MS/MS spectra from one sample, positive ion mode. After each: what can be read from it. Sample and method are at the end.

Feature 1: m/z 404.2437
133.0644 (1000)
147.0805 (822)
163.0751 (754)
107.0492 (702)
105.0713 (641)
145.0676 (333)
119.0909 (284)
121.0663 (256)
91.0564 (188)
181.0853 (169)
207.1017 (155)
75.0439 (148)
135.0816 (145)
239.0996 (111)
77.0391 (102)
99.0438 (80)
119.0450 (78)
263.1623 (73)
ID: Ion formula C23H34NO5+; adduct and structure open. It comes off at 637 s.

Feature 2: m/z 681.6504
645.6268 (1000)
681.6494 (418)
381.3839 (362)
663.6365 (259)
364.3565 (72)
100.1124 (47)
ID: Ion formula C42H85N2O4+; adduct and structure open. Class: Fatty Acyls. It comes off at 638 s.

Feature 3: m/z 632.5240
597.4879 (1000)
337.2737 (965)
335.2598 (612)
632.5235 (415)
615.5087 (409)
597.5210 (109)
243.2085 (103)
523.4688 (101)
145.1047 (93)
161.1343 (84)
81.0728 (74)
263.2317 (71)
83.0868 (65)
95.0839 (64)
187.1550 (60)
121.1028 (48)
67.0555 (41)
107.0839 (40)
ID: Head-group and chain ions give diacylglycerol: DG 18:2_18:3, C39H66O5, [M+NH4]+. It comes off at 638 s.

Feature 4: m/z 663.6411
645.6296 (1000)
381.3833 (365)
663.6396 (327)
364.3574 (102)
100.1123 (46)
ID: Tentative composition C42H83N2O3+. It comes off at 607 s.

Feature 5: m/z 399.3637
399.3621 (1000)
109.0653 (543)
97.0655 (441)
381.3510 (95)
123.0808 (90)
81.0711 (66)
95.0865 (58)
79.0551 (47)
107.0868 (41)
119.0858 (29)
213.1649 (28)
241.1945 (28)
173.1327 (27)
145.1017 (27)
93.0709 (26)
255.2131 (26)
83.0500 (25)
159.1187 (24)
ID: Ion formula C28H47O+; adduct and structure open. It comes off at 635 s.

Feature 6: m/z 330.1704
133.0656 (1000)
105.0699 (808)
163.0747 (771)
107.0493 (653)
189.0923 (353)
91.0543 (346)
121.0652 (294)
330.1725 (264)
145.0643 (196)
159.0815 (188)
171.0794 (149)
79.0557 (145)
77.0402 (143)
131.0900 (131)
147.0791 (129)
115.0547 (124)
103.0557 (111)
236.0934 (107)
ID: Level 3: C19H20O4 | [M+NH4]+ | 2,2`-{Methylenebis[(4,1-phenylene)oxymethylene]}bis(oxirane) or isomer | c1cc(OCC2CO2)ccc1Cc1ccc(OCC2CO2)cc1. It comes off at 638 s.

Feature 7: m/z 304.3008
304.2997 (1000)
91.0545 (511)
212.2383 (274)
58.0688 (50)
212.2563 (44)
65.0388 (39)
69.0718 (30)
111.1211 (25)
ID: Benzododecinium, CCCCCCCCCCCC[N+](C)(C)Cc1ccccc1 or a close isomer (C21H38N, [M]+). Class: Benzene and substituted derivatives. It comes off at 635 s.
Ranked candidates for C21H38N [M]+: Benzododecinium, CCCCCCCCCCCC[N+](C)(C)Cc1ccccc1 47%; none of these 53%

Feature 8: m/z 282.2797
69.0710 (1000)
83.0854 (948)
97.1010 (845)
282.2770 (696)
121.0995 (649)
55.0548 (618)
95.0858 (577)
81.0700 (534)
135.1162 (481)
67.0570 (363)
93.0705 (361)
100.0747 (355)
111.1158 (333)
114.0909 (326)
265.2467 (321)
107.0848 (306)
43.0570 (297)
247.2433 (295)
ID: Ion formula C18H36NO+; adduct and structure open. Possibly formed in the source. It comes off at 638 s.

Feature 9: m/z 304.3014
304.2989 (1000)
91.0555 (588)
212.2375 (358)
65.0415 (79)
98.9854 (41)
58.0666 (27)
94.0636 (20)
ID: Benzododecinium, CCCCCCCCCCCC[N+](C)(C)Cc1ccccc1 or a close isomer (C21H38N, [M]+). Class: Benzene and substituted derivatives. It comes off at 619 s.
Ranked candidates for C21H38N [M]+: Benzododecinium, CCCCCCCCCCCC[N+](C)(C)Cc1ccccc1 47%; none of these 53%

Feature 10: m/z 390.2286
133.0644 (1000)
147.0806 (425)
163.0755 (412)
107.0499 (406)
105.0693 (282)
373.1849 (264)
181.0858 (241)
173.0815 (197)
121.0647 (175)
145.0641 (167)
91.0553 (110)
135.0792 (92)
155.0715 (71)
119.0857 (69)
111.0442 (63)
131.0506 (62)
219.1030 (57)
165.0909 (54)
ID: Ion formula C22H32NO5+; adduct and structure open. It comes off at 635 s.

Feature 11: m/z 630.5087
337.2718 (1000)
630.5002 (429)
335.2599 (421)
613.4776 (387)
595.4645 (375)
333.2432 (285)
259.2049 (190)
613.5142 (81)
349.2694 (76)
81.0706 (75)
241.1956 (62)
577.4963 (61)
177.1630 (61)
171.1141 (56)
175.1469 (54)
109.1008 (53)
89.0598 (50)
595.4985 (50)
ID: Ion formula C39H68NO5+; adduct and structure open. It comes off at 624 s.

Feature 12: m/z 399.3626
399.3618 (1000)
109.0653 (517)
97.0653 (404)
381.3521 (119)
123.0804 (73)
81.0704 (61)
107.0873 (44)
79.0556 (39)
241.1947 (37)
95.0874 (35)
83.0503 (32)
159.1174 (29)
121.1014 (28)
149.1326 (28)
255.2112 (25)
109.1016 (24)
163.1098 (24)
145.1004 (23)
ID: Ion formula C28H47O+; adduct and structure open. It comes off at 638 s.

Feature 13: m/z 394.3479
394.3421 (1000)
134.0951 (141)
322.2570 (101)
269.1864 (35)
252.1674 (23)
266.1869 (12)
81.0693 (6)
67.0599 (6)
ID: Unknown. It comes off at 606 s.

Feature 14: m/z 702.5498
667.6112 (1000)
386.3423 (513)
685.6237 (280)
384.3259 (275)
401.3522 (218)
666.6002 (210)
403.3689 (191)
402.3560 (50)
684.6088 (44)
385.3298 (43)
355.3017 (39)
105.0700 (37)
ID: Not annotated. It comes off at 632 s.

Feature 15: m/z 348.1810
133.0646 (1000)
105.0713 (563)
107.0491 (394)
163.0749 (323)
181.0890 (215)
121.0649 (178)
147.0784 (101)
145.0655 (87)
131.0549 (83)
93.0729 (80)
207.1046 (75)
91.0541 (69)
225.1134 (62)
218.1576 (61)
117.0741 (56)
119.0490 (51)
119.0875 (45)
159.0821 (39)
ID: Ion formula C19H26NO5+; adduct and structure open. It comes off at 640 s.

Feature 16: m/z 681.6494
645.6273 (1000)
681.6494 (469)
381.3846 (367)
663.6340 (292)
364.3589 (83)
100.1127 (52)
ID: Ion C42H85N2O4+, likely [M+H]+ of C42H84N2O4; structure open. It comes off at 635 s.
Ranked candidates for C42H84N2O4 [M+H]+: CCCCCCC(O)CCCCCCCCCCC(=O)NCCCCCCNC(=O)CCCCCCCCCCC(O)CCCCCC 46%; CCCCCCCCC(O)CCCCCCCCC(=O)NCCCCCCNC(=O)CCCCCCCCC(O)CCCCCCCC 5%; none of these 49%

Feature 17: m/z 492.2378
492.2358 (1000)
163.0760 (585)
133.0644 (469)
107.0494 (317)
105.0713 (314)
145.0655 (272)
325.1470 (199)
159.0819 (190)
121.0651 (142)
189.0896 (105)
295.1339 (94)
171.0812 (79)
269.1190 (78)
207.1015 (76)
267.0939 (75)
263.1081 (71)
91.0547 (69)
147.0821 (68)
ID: Ion formula C29H34NO6+; adduct and structure open. It comes off at 633 s.

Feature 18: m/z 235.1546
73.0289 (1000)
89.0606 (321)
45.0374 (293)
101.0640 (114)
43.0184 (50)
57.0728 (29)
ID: Ion C11H23O5+, likely [M+H]+ of C11H22O5; structure open. It comes off at 635 s.
Ranked candidates for C11H22O5 [M+H]+: 2-[2-(2-butoxyethoxy)ethoxy]ethyl formate, CCCCOCCOCCOCCOC=O 29%; none of these 71%

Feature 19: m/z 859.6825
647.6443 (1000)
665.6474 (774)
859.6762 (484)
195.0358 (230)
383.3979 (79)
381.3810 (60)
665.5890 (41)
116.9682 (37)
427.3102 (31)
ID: No annotation. It comes off at 630 s.

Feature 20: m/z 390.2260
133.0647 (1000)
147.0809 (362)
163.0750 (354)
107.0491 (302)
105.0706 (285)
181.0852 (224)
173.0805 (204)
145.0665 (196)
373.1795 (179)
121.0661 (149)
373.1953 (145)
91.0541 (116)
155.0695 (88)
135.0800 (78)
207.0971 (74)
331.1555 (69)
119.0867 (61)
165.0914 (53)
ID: Ion formula C22H32NO5+; adduct and structure open. It comes off at 633 s.

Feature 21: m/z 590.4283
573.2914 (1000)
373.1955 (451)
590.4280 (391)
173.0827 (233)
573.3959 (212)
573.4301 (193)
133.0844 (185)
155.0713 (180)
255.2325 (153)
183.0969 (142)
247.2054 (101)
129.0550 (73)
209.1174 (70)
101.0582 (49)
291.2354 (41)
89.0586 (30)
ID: No annotation. It comes off at 636 s.

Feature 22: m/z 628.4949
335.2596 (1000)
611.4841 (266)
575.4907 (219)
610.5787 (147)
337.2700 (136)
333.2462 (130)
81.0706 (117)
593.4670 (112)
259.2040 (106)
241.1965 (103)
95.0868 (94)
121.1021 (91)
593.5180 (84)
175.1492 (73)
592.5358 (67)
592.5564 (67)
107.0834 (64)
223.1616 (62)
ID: Ion formula C39H66NO5+; adduct and structure open. It comes off at 607 s.

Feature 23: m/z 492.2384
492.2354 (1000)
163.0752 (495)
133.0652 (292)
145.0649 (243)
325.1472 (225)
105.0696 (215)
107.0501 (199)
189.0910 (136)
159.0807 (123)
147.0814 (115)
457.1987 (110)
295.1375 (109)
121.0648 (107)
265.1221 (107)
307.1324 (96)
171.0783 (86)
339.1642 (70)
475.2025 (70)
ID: Ion formula C29H34NO6+; adduct and structure open. It comes off at 637 s.

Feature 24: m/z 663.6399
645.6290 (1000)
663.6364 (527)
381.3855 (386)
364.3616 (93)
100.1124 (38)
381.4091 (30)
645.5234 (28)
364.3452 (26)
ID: Ion C42H83N2O3+, likely [M+H]+ of C42H82N2O3; structure open. Class: Fatty Acyls. It comes off at 605 s.
Ranked candidates: CCCCCCC(O)CCCCCCCCCCC(=O)NCCCCCCNC(=O)CCCCCCCCCCC(O)CCCCCC as [M+H-H2O]+ 6%; CCCCCCCCC=CCCCCCCCC(=O)NCCCCCCNC(=O)CCCCCCCCCCC(O)CCCCCC as [M+H]+ (in silico) 6%; none of these 88%

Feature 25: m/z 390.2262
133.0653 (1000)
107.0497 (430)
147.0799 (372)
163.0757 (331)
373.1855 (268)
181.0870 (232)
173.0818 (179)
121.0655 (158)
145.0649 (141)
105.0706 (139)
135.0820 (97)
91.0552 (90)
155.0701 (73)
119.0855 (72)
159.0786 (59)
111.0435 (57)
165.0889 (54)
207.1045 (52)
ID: Ion formula C22H32NO5+; adduct and structure open. It comes off at 616 s.

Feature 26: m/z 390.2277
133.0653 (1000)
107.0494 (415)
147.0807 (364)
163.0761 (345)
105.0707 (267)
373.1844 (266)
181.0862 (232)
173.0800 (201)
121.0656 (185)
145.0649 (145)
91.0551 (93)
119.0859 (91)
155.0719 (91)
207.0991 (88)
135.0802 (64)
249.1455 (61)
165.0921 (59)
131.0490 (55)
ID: Ion formula C22H32NO5+; adduct and structure open. It comes off at 637 s.

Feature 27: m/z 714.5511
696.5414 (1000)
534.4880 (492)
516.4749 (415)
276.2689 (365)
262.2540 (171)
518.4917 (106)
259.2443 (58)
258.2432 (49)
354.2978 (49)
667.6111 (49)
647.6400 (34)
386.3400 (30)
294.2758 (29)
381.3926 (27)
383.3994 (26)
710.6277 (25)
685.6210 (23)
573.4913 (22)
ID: Ion C40H76NO9+, likely [M+H]+ of C40H75NO9; structure open. Class: Sphingolipids. It comes off at 629 s.

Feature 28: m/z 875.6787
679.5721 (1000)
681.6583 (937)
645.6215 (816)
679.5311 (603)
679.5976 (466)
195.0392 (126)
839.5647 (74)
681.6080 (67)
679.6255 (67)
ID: Unknown. It comes off at 609 s.

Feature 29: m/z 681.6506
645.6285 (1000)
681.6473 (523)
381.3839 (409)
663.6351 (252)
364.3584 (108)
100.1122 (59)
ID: Ion C42H85N2O4+, likely [M+H]+ of C42H84N2O4; structure open. It comes off at 632 s.
Ranked candidates for C42H84N2O4 [M+H]+: CCCCCCC(O)CCCCCCCCCCC(=O)NCCCCCCNC(=O)CCCCCCCCCCC(O)CCCCCC 46%; CCCCCCCCC(O)CCCCCCCCC(=O)NCCCCCCNC(=O)CCCCCCCCC(O)CCCCCCCC 5%; none of these 49%

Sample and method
Source given for the study: unidentified soil organisms
MS platform: TripleTOF 5600
Method: positive mode, TripleTOF 5600
Material: soil
Dataset: Nitrogen deposition soil samples
